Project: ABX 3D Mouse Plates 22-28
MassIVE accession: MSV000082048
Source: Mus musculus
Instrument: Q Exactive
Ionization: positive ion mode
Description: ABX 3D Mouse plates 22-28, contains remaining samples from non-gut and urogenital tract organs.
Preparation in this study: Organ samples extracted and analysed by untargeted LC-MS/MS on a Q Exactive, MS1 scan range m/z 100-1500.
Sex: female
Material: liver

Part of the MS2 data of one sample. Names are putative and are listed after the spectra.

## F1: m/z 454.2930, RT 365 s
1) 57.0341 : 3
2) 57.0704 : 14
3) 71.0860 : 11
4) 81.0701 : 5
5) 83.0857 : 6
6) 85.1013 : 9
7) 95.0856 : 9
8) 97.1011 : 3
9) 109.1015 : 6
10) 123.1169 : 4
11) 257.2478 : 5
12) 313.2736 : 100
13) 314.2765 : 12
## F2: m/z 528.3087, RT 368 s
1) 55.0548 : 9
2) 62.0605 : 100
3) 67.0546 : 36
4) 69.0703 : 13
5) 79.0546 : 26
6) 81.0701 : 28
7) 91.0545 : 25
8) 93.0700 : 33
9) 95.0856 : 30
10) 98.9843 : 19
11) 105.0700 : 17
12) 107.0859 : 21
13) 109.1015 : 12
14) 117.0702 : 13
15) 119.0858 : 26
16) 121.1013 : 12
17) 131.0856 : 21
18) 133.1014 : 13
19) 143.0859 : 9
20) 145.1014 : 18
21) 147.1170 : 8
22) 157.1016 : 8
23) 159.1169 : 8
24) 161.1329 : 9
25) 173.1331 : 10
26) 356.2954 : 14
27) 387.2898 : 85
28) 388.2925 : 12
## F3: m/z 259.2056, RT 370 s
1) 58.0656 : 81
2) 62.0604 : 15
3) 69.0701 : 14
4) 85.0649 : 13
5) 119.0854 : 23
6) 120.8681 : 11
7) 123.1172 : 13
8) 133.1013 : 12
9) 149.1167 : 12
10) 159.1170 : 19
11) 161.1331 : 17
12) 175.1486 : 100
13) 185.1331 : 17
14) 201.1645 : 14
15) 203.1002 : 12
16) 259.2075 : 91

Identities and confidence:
F1 (454.2930): Level 3: LPE 16:0 | C21H44NO7P | [M+H]+.
Peaks: 57.0704 = C4H9+; 71.0860 = C5H11+; 81.0701 = C6H9+; 83.0857 = C6H11+; 85.1013 = C6H13+; 95.0856 = C7H11+; 109.1015 = C8H13+; 257.2478 = C16H33O2+; 313.2736 = C19H37O3+
F2 (528.3087): Level 3: LPE 22:5 | C27H46NO7P | [M+H]+.
Peaks: 55.0548 = C4H7+; 62.0605 = C2H8NO+; 67.0546 = C5H7+; 69.0703 = C5H9+; 79.0546 = C6H7+; 81.0701 = C6H9+; 91.0545 = C7H7+; 93.0700 = C7H9+; 95.0856 = C7H11+; 98.9843 = H4O4P+; 105.0700 = C8H9+; 107.0859 = C8H11+; 109.1015 = C8H13+; 117.0702 = C9H9+; 119.0858 = C9H11+; 121.1013 = C9H13+; 131.0856 = C10H11+; 133.1014 = C10H13+; 143.0859 = C11H11+; 145.1014 = C11H13+; 147.1170 = C11H15+; 157.1016 = C12H13+; 159.1169 = C12H15+; 161.1329 = C12H17+; 173.1331 = C13H17+; 356.2954 = C24H38NO+; 387.2898 = C25H39O3+
F3 (259.2056): Ion formula C18H27O+; adduct and structure open.
Peaks: 69.0701 = C5H9+; 85.0649 = C5H9O+; 119.0854 = C9H11+; 123.1172 = C9H15+; 133.1013 = C10H13+; 159.1170 = C12H15+; 161.1331 = C12H17+; 175.1486 = C13H19+; 185.1331 = C14H17+; 201.1645 = C15H21+; 259.2075 = precursor
